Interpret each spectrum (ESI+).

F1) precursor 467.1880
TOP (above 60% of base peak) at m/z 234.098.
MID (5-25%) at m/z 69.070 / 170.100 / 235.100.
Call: No annotation. Elutes at 454 s.

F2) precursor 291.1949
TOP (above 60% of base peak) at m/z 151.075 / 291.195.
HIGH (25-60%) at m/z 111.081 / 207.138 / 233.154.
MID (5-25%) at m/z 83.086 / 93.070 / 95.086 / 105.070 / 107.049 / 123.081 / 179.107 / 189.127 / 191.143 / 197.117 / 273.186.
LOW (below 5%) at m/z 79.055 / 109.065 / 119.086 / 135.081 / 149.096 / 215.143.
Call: Composition C18H27O3+; not identified further. Elutes at 459 s.
Annotated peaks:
- 79.055 C6H7+
- 83.086 C6H11+
- 93.070 C7H9+ (loss of C11H18O3)
- 95.086 C7H11+ (loss of C11H16O3)
- 105.070 C8H9+ (loss of C10H18O3)
- 107.049 C7H7O+ (loss of C11H20O2)
- 109.065 C7H9O+ (loss of C11H18O2)
- 111.081 C7H11O+ (loss of C11H16O2)
- 119.086 C9H11+ (loss of C9H16O3)
- 123.081 C8H11O+ (loss of C10H16O2)
- 135.081 C9H11O+ (loss of C9H16O2)
- 149.096 C10H13O+ (loss of C8H14O2)
- 151.075 C9H11O2+ (loss of C9H16O)
- 179.107 C11H15O2+ (loss of C7H12O)
- 189.127 C13H17O+ (loss of C5H10O2)
- 191.143 C13H19O+ (loss of C5H8O2)
- 197.117 C11H17O3+ (loss of C7H10)
- 207.138 C13H19O2+ (loss of C5H8O)
- 215.143 C15H19O+ (loss of C3H8O2)
- 233.154 C15H21O2+ (loss of C3H6O)
- 273.186 C18H25O2+ (loss of H2O)
- 291.195 precursor

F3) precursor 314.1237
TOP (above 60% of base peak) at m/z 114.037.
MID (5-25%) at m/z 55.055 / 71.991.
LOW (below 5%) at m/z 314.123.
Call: Unassigned. Elutes at 463 s.

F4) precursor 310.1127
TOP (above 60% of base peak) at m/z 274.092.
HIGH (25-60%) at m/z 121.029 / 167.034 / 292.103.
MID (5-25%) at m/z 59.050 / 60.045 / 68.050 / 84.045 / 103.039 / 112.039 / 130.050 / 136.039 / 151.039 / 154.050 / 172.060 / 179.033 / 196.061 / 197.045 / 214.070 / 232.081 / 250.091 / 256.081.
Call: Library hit: N-acetylneuraminate; C11H19NO9; [M+H]+; CC(=O)NC1C(O)CC(O)(C(=O)O)OC1C(O)C(O)CO. The isomer Aceneuramic acid (CC(=O)NC(C(O)CC(=O)C(=O)O)C(O)C(O)C(O)CO) fits about as well. Elutes at 465 s.
Annotated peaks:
- 60.045 C2H6NO+
- 68.050 C4H6N+
- 84.045 C4H6NO+
- 103.039 C4H7O3+
- 112.039 C5H6NO2+ (loss of C6H14O7)
- 121.029 C7H5O2+ (loss of C4H15NO7)
- 130.050 C5H8NO3+ (loss of C6H12O6)
- 136.039 C7H6NO2+ (loss of C4H14O7)
- 151.039 C8H7O3+ (loss of C3H13NO6)
- 154.050 C7H8NO3+ (loss of C4H12O6)
- 167.034 C8H7O4+ (loss of C3H13NO5)
- 172.060 C7H10NO4+ (loss of C4H10O5)
- 179.033 C9H7O4+ (loss of C2H13NO5)
- 196.061 C9H10NO4+ (loss of C2H10O5)
- 197.045 C9H9O5+ (loss of C2H11NO4)
- 214.070 C9H12NO5+ (loss of C2H8O4)
- 232.081 C9H14NO6+ (loss of C2H6O3)
- 274.092 C11H16NO7+ (loss of 2 H2O)
- 292.103 C11H18NO8+ (loss of H2O)

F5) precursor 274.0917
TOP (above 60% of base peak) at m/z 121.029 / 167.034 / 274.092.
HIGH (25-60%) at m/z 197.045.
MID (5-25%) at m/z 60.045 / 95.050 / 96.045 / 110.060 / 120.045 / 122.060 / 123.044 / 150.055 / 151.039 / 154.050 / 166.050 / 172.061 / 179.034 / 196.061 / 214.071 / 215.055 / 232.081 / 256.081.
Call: Composition C11H16NO7+; not identified further. Class: Organooxygen compounds. Elutes at 467 s.
Annotated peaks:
- 60.045 C2H6NO+
- 95.050 C6H7O+ (loss of C5H9NO6)
- 96.045 C5H6NO+ (loss of C6H10O6)
- 110.060 C6H8NO+ (loss of C5H8O6)
- 120.045 C7H6NO+ (loss of C4H10O6)
- 121.029 C7H5O2+ (loss of C4H11NO5)
- 122.060 C7H8NO+ (loss of C4H8O6)
- 123.044 C7H7O2+ (loss of C4H9NO5)
- 150.055 C8H8NO2+ (loss of C3H8O5)
- 151.039 C8H7O3+ (loss of C3H9NO4)
- 154.050 C7H8NO3+ (loss of C4H8O4)
- 166.050 C8H8NO3+ (loss of C3H8O4)
- 167.034 C8H7O4+ (loss of C3H9NO3)
- 172.061 C7H10NO4+ (loss of C4H6O3)
- 179.034 C9H7O4+ (loss of C2H9NO3)
- 196.061 C9H10NO4+ (loss of C2H6O3)
- 197.045 C9H9O5+ (loss of C2H7NO2)
- 214.071 C9H12NO5+ (loss of C2H4O2)
- 215.055 C9H11O6+ (loss of C2H5NO)
- 256.081 C11H14NO6+ (loss of H2O)
- 274.092 precursor

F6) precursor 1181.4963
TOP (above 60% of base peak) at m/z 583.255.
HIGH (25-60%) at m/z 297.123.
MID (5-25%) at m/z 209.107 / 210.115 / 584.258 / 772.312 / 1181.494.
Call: Unassigned. Elutes at 476 s.

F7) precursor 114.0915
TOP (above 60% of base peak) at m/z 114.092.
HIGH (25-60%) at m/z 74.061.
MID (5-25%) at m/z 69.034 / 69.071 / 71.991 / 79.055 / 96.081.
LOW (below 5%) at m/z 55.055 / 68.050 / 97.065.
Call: Composition C6H12NO+; not identified further. Elutes at 478 s.
Annotated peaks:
- 55.055 C4H7+ (loss of C2H5NO)
- 68.050 C4H6N+ (loss of C2H6O)
- 69.034 C4H5O+ (loss of C2H7N)
- 69.071 C5H9+ (loss of CH3NO)
- 74.061 C3H8NO+ (loss of C3H4)
- 79.055 C6H7+ (loss of H2O + NH3)
- 96.081 C6H10N+ (loss of H2O)
- 97.065 C6H9O+ (loss of NH3)
- 114.092 precursor

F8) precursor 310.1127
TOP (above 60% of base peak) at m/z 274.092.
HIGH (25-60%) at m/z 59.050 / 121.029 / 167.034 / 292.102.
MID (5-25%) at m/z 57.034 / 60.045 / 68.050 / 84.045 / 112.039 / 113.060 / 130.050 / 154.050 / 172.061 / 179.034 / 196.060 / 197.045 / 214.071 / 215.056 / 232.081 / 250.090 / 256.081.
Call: [M+H]+, C11H19NO9, CC(=O)NC1C(O)CC(O)(C(=O)O)OC1C(O)C(O)CO, N-acetylneuraminate [level 2] The spectrum does not separate it from Aceneuramic acid (CC(=O)NC(C(O)CC(=O)C(=O)O)C(O)C(O)C(O)CO). Elutes at 482 s.
Annotated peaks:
- 60.045 C2H6NO+
- 68.050 C4H6N+
- 84.045 C4H6NO+
- 112.039 C5H6NO2+ (loss of C6H14O7)
- 121.029 C7H5O2+ (loss of C4H15NO7)
- 130.050 C5H8NO3+ (loss of C6H12O6)
- 154.050 C7H8NO3+ (loss of C4H12O6)
- 167.034 C8H7O4+ (loss of C3H13NO5)
- 172.061 C7H10NO4+ (loss of C4H10O5)
- 179.034 C9H7O4+ (loss of C2H13NO5)
- 196.060 C9H10NO4+ (loss of C2H10O5)
- 197.045 C9H9O5+ (loss of C2H11NO4)
- 214.071 C9H12NO5+ (loss of C2H8O4)
- 215.056 C9H11O6+ (loss of C2H9NO3)
- 232.081 C9H14NO6+ (loss of C2H6O3)
- 256.081 C11H14NO6+ (loss of 3 H2O)
- 274.092 C11H16NO7+ (loss of 2 H2O)

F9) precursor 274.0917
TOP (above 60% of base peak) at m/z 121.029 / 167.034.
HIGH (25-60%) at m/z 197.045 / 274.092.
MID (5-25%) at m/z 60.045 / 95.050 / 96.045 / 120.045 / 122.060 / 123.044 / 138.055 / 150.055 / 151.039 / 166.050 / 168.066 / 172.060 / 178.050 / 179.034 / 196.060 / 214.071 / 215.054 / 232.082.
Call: Composition C11H16NO7+; not identified further. Class: Organooxygen compounds. Elutes at 493 s.
Annotated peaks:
- 60.045 C2H6NO+
- 95.050 C6H7O+ (loss of C5H9NO6)
- 96.045 C5H6NO+ (loss of C6H10O6)
- 120.045 C7H6NO+ (loss of C4H10O6)
- 121.029 C7H5O2+ (loss of C4H11NO5)
- 122.060 C7H8NO+ (loss of C4H8O6)
- 123.044 C7H7O2+ (loss of C4H9NO5)
- 138.055 C7H8NO2+ (loss of C4H8O5)
- 150.055 C8H8NO2+ (loss of C3H8O5)
- 151.039 C8H7O3+ (loss of C3H9NO4)
- 166.050 C8H8NO3+ (loss of C3H8O4)
- 167.034 C8H7O4+ (loss of C3H9NO3)
- 168.066 C8H10NO3+ (loss of C3H6O4)
- 172.060 C7H10NO4+ (loss of C4H6O3)
- 178.050 C9H8NO3+ (loss of C2H8O4)
- 179.034 C9H7O4+ (loss of C2H9NO3)
- 196.060 C9H10NO4+ (loss of C2H6O3)
- 197.045 C9H9O5+ (loss of C2H7NO2)
- 214.071 C9H12NO5+ (loss of C2H4O2)
- 232.082 C9H14NO6+ (loss of C2H2O)
- 274.092 precursor

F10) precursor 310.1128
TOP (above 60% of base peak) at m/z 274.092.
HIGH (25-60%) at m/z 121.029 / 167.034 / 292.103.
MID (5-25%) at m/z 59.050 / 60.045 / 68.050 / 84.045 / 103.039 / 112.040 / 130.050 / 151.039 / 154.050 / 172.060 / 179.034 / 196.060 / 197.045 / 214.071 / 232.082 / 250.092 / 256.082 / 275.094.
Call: C11H19NO9, seen as [M+H]+. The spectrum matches N-acetylneuraminate, CC(=O)NC1C(O)CC(O)(C(=O)O)OC1C(O)C(O)CO (MSI level 2). Ambiguous: Aceneuramic acid (CC(=O)NC(C(O)CC(=O)C(=O)O)C(O)C(O)C(O)CO) fits too. Compound class: Organic oxygen compounds / Organooxygen compounds. Elutes at 495 s.
Annotated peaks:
- 60.045 C2H6NO+
- 68.050 C4H6N+
- 84.045 C4H6NO+
- 103.039 C4H7O3+
- 112.040 C5H6NO2+ (loss of C6H14O7)
- 121.029 C7H5O2+ (loss of C4H15NO7)
- 130.050 C5H8NO3+ (loss of C6H12O6)
- 151.039 C8H7O3+ (loss of C3H13NO6)
- 154.050 C7H8NO3+ (loss of C4H12O6)
- 167.034 C8H7O4+ (loss of C3H13NO5)
- 172.060 C7H10NO4+ (loss of C4H10O5)
- 179.034 C9H7O4+ (loss of C2H13NO5)
- 196.060 C9H10NO4+ (loss of C2H10O5)
- 197.045 C9H9O5+ (loss of C2H11NO4)
- 214.071 C9H12NO5+ (loss of C2H8O4)
- 232.082 C9H14NO6+ (loss of C2H6O3)
- 250.092 C9H16NO7+ (loss of C2H4O2)
- 256.082 C11H14NO6+ (loss of 3 H2O)
- 274.092 C11H16NO7+ (loss of 2 H2O)
- 292.103 C11H18NO8+ (loss of H2O)

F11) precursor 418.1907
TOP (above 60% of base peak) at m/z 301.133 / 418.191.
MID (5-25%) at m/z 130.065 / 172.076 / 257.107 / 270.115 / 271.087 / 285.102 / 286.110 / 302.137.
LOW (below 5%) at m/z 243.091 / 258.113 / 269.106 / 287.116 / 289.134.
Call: No annotation. Elutes at 499 s.

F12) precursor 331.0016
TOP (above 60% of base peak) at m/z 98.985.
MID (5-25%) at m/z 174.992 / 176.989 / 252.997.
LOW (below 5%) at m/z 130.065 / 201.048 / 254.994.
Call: No confident match or formula. Elutes at 503 s.

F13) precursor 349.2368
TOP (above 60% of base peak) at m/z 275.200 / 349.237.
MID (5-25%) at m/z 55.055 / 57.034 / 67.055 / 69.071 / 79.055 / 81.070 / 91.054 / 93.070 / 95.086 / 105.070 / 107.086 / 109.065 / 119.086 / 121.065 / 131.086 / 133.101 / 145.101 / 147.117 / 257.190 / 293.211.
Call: Composition C21H33O4+; not identified further. Elutes at 507 s.
Structure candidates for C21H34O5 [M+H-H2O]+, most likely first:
- CCC=CCC1C(=O)C=CC1CCCCCCCC(=O)OCC(O)CO 0.21
- none of these 0.79
Annotated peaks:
- 55.055 C4H7+
- 57.034 C3H5O+
- 67.055 C5H7+
- 69.071 C5H9+
- 79.055 C6H7+
- 81.070 C6H9+
- 91.054 C7H7+
- 93.070 C7H9+
- 95.086 C7H11+
- 105.070 C8H9+
- 107.086 C8H11+
- 109.065 C7H9O+
- 119.086 C9H11+
- 121.065 C8H9O+
- 131.086 C10H11+
- 133.101 C10H13+
- 145.101 C11H13+
- 147.117 C11H15+
- 257.190 C18H25O+ (loss of C3H8O3)
- 275.200 C18H27O2+ (loss of C3H6O2)
- 293.211 C18H29O3+ (loss of C3H4O)
- 349.237 precursor

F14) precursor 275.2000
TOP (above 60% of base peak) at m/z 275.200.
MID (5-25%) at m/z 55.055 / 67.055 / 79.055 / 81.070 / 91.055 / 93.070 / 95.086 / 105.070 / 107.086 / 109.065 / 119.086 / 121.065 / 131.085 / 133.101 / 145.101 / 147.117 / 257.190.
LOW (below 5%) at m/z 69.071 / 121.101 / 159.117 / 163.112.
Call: Composition C18H27O2+; not identified further. Class: Fatty Acyls. Elutes at 516 s.
Annotated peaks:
- 55.055 C4H7+
- 67.055 C5H7+
- 69.071 C5H9+
- 79.055 C6H7+ (loss of C12H20O2)
- 81.070 C6H9+ (loss of C12H18O2)
- 91.055 C7H7+ (loss of C11H20O2)
- 93.070 C7H9+ (loss of C11H18O2)
- 95.086 C7H11+ (loss of C11H16O2)
- 105.070 C8H9+ (loss of C10H18O2)
- 107.086 C8H11+ (loss of C10H16O2)
- 109.065 C7H9O+ (loss of C11H18O)
- 119.086 C9H11+ (loss of C9H16O2)
- 121.065 C8H9O+ (loss of C10H18O)
- 121.101 C9H13+ (loss of C9H14O2)
- 131.085 C10H11+ (loss of C8H16O2)
- 133.101 C10H13+ (loss of C8H14O2)
- 145.101 C11H13+ (loss of C7H14O2)
- 147.117 C11H15+ (loss of C7H12O2)
- 159.117 C12H15+ (loss of C6H12O2)
- 163.112 C11H15O+ (loss of C7H12O)
- 257.190 C18H25O+ (loss of H2O)
- 275.200 precursor

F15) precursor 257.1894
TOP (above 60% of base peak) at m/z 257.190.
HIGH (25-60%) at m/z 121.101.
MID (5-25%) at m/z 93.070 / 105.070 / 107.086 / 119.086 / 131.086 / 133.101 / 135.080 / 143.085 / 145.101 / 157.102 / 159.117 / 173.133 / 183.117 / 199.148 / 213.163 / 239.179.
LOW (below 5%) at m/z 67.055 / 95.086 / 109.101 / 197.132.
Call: Composition C18H25O+; not identified further. Class: Prenol lipids. Elutes at 516 s.
Annotated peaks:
- 67.055 C5H7+ (loss of C13H18O)
- 93.070 C7H9+ (loss of C11H16O)
- 95.086 C7H11+ (loss of C11H14O)
- 105.070 C8H9+ (loss of C10H16O)
- 107.086 C8H11+ (loss of C10H14O)
- 109.101 C8H13+ (loss of C10H12O)
- 119.086 C9H11+ (loss of C9H14O)
- 121.101 C9H13+ (loss of C9H12O)
- 131.086 C10H11+ (loss of C8H14O)
- 133.101 C10H13+ (loss of C8H12O)
- 135.080 C9H11O+ (loss of C9H14)
- 143.085 C11H11+ (loss of C7H14O)
- 145.101 C11H13+ (loss of C7H12O)
- 157.102 C12H13+ (loss of C6H12O)
- 159.117 C12H15+ (loss of C6H10O)
- 173.133 C13H17+ (loss of C5H8O)
- 183.117 C14H15+ (loss of C4H10O)
- 197.132 C15H17+ (loss of C3H8O)
- 199.148 C15H19+ (loss of C3H6O)
- 239.179 C18H23+ (loss of H2O)
- 257.190 precursor

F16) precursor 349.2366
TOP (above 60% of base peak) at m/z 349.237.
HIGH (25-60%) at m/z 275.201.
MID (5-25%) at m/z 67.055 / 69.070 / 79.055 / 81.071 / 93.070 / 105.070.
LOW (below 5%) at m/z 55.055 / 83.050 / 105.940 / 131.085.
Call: Composition C21H33O4+; not identified further. Elutes at 519 s.
Annotated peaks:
- 55.055 C4H7+
- 67.055 C5H7+
- 69.070 C5H9+
- 79.055 C6H7+
- 81.071 C6H9+
- 83.050 C5H7O+
- 93.070 C7H9+
- 105.070 C8H9+
- 131.085 C10H11+
- 275.201 C18H27O2+ (loss of C3H6O2)
- 349.237 precursor

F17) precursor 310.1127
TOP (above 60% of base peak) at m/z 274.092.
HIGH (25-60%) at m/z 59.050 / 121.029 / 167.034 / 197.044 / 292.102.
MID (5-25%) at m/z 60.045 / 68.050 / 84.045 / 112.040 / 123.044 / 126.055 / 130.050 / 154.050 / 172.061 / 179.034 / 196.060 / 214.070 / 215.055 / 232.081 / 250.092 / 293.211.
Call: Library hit: N-acetylneuraminate; C11H19NO9; [M+H]+; CC(=O)NC1C(O)CC(O)(C(=O)O)OC1C(O)C(O)CO. The spectrum does not separate it from Aceneuramic acid (CC(=O)NC(C(O)CC(=O)C(=O)O)C(O)C(O)C(O)CO). Compound class: Organic oxygen compounds > Organooxygen compounds. Elutes at 521 s.
Annotated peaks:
- 60.045 C2H6NO+
- 68.050 C4H6N+
- 84.045 C4H6NO+
- 112.040 C5H6NO2+ (loss of C6H14O7)
- 121.029 C7H5O2+ (loss of C4H15NO7)
- 123.044 C7H7O2+ (loss of C4H13NO7)
- 126.055 C6H8NO2+ (loss of C5H12O7)
- 130.050 C5H8NO3+ (loss of C6H12O6)
- 154.050 C7H8NO3+ (loss of C4H12O6)
- 167.034 C8H7O4+ (loss of C3H13NO5)
- 172.061 C7H10NO4+ (loss of C4H10O5)
- 179.034 C9H7O4+ (loss of C2H13NO5)
- 196.060 C9H10NO4+ (loss of C2H10O5)
- 197.044 C9H9O5+ (loss of C2H11NO4)
- 215.055 C9H11O6+ (loss of C2H9NO3)
- 232.081 C9H14NO6+ (loss of C2H6O3)
- 250.092 C9H16NO7+ (loss of C2H4O2)
- 274.092 C11H16NO7+ (loss of 2 H2O)

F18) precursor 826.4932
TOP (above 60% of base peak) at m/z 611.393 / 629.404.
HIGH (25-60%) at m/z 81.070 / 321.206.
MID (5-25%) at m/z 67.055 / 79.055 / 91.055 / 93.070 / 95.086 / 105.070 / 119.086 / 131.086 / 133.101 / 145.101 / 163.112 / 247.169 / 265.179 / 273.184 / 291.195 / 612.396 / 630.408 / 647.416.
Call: Ion C43H72NO14+, likely [M+NH4]+ of C43H68O14; structure open. Elutes at 534 s.
Annotated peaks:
- 67.055 C5H7+
- 79.055 C6H7+
- 81.070 C6H9+
- 91.055 C7H7+
- 93.070 C7H9+
- 95.086 C7H11+
- 105.070 C8H9+
- 119.086 C9H11+
- 131.086 C10H11+
- 133.101 C10H13+
- 145.101 C11H13+
- 163.112 C11H15O+
- 247.169 C16H23O2+
- 273.184 C18H25O2+
- 291.195 C18H27O3+
- 321.206 C19H29O4+
- 629.404 C37H57O8+ (loss of C6H15NO6)
- 647.416 C37H59O9+ (loss of C6H13NO5)

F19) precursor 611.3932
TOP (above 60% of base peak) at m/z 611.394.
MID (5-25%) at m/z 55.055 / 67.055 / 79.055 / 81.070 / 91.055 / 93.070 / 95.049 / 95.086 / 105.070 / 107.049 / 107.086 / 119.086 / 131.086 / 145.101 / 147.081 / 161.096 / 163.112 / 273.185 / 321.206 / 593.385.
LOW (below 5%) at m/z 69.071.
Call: Tentative composition C37H55O7+. Elutes at 534 s.
Annotated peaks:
- 55.055 C4H7+
- 67.055 C5H7+
- 69.071 C5H9+
- 79.055 C6H7+
- 81.070 C6H9+
- 91.055 C7H7+
- 93.070 C7H9+
- 95.049 C6H7O+
- 95.086 C7H11+
- 105.070 C8H9+
- 107.049 C7H7O+
- 107.086 C8H11+
- 119.086 C9H11+
- 131.086 C10H11+
- 145.101 C11H13+
- 147.081 C10H11O+
- 161.096 C11H13O+
- 163.112 C11H15O+
- 273.185 C18H25O2+
- 321.206 C19H29O4+
- 593.385 C37H53O6+ (loss of H2O)
- 611.394 precursor

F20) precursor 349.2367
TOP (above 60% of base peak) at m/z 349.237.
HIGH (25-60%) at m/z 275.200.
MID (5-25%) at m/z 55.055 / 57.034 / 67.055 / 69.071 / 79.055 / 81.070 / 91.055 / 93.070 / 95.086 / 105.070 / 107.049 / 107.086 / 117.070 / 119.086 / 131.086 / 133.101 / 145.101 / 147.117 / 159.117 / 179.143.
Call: Composition C21H33O4+; not identified further. Elutes at 548 s.
Structure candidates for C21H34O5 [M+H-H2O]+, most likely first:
- CCC=CCC1C(=O)C=CC1CCCCCCCC(=O)OCC(O)CO 0.21
- none of these 0.79
Annotated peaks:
- 55.055 C4H7+
- 57.034 C3H5O+
- 67.055 C5H7+
- 69.071 C5H9+
- 79.055 C6H7+
- 81.070 C6H9+
- 91.055 C7H7+
- 93.070 C7H9+
- 95.086 C7H11+
- 105.070 C8H9+
- 107.049 C7H7O+
- 107.086 C8H11+
- 117.070 C9H9+
- 119.086 C9H11+
- 131.086 C10H11+
- 133.101 C10H13+
- 145.101 C11H13+
- 147.117 C11H15+
- 159.117 C12H15+ (loss of C9H18O4)
- 179.143 C12H19O+ (loss of C9H14O3)
- 275.200 C18H27O2+ (loss of C3H6O2)
- 349.237 precursor

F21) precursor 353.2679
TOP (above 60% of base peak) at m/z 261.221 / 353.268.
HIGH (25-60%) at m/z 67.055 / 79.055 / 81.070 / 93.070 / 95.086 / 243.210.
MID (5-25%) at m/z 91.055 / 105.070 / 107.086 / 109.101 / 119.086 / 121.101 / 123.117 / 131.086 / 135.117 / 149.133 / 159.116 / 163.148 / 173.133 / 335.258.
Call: Composition C21H37O4+; not identified further. Elutes at 550 s.
Annotated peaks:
- 67.055 C5H7+
- 79.055 C6H7+
- 81.070 C6H9+
- 91.055 C7H7+
- 93.070 C7H9+
- 95.086 C7H11+
- 105.070 C8H9+
- 107.086 C8H11+
- 109.101 C8H13+
- 119.086 C9H11+
- 121.101 C9H13+
- 123.117 C9H15+
- 131.086 C10H11+
- 135.117 C10H15+
- 149.133 C11H17+
- 159.116 C12H15+ (loss of C9H22O4)
- 163.148 C12H19+ (loss of C9H18O4)
- 173.133 C13H17+ (loss of C8H20O4)
- 243.210 C18H27+ (loss of C3H10O4)
- 261.221 C18H29O+ (loss of C3H8O3)
- 335.258 C21H35O3+ (loss of H2O)
- 353.268 precursor

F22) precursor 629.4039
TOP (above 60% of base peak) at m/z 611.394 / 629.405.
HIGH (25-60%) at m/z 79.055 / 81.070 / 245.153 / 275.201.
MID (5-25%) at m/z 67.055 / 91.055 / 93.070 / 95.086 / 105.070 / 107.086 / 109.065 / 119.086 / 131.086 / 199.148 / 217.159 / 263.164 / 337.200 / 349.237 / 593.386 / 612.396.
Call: Tentative composition C37H57O8+. Elutes at 552 s.
Annotated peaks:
- 67.055 C5H7+
- 79.055 C6H7+
- 81.070 C6H9+
- 91.055 C7H7+
- 93.070 C7H9+
- 95.086 C7H11+
- 105.070 C8H9+
- 107.086 C8H11+
- 109.065 C7H9O+
- 119.086 C9H11+
- 131.086 C10H11+
- 199.148 C15H19+
- 217.159 C15H21O+
- 245.153 C16H21O2+
- 263.164 C16H23O3+
- 275.201 C18H27O2+
- 349.237 C21H33O4+
- 593.386 C37H53O6+ (loss of 2 H2O)
- 611.394 C37H55O7+ (loss of H2O)
- 629.405 precursor

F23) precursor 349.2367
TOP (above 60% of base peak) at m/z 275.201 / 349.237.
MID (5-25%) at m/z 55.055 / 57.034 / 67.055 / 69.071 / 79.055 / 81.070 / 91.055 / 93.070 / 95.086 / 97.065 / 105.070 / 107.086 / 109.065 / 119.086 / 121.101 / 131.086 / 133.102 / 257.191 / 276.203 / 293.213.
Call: Composition C21H33O4+; not identified further. Elutes at 560 s.
Structure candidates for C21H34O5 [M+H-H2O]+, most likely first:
- CCC=CCC1C(=O)C=CC1CCCCCCCC(=O)OCC(O)CO 0.21
- none of these 0.79
Annotated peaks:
- 55.055 C4H7+
- 57.034 C3H5O+
- 67.055 C5H7+
- 69.071 C5H9+
- 79.055 C6H7+
- 81.070 C6H9+
- 91.055 C7H7+
- 93.070 C7H9+
- 95.086 C7H11+
- 97.065 C6H9O+
- 105.070 C8H9+
- 107.086 C8H11+
- 109.065 C7H9O+
- 119.086 C9H11+
- 121.101 C9H13+
- 131.086 C10H11+
- 133.102 C10H13+
- 257.191 C18H25O+ (loss of C3H8O3)
- 275.201 C18H27O2+ (loss of C3H6O2)
- 349.237 precursor

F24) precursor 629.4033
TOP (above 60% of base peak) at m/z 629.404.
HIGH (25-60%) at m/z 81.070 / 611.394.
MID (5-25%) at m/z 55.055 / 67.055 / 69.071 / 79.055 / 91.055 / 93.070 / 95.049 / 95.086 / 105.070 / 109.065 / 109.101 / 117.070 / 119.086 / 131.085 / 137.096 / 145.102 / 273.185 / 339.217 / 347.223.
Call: Composition C37H57O8+; not identified further. Elutes at 567 s.
Annotated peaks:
- 55.055 C4H7+
- 67.055 C5H7+
- 69.071 C5H9+
- 79.055 C6H7+
- 81.070 C6H9+
- 91.055 C7H7+
- 93.070 C7H9+
- 95.049 C6H7O+
- 95.086 C7H11+
- 105.070 C8H9+
- 109.065 C7H9O+
- 109.101 C8H13+
- 117.070 C9H9+
- 119.086 C9H11+
- 131.085 C10H11+
- 137.096 C9H13O+
- 145.102 C11H13+
- 273.185 C18H25O2+
- 339.217 C19H31O5+
- 347.223 C21H31O4+
- 611.394 C37H55O7+ (loss of H2O)
- 629.404 precursor

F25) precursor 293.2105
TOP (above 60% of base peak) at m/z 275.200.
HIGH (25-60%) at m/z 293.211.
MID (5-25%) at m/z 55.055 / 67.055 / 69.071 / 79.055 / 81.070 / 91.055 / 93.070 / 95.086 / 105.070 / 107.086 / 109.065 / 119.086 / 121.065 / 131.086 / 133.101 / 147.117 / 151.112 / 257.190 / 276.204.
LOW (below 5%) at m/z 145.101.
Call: Ion C18H29O3+, likely [M+H]+ of C18H28O3; structure open. Class: Fatty Acyls. Elutes at 569 s.
Annotated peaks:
- 55.055 C4H7+
- 67.055 C5H7+
- 69.071 C5H9+
- 79.055 C6H7+
- 81.070 C6H9+
- 91.055 C7H7+
- 93.070 C7H9+
- 95.086 C7H11+ (loss of C11H18O3)
- 105.070 C8H9+ (loss of C10H20O3)
- 107.086 C8H11+ (loss of C10H18O3)
- 109.065 C7H9O+ (loss of C11H20O2)
- 119.086 C9H11+ (loss of C9H18O3)
- 121.065 C8H9O+ (loss of C10H20O2)
- 131.086 C10H11+ (loss of C8H18O3)
- 133.101 C10H13+ (loss of C8H16O3)
- 145.101 C11H13+ (loss of C7H16O3)
- 147.117 C11H15+ (loss of C7H14O3)
- 151.112 C10H15O+ (loss of C8H14O2)
- 257.190 C18H25O+ (loss of 2 H2O)
- 275.200 C18H27O2+ (loss of H2O)
- 293.211 precursor

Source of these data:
Sample metadata: run type: pooled QC
Study: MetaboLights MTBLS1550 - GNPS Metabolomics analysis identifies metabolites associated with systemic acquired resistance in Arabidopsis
Keywords: GNPS Metabolomics MetaboLights
MassIVE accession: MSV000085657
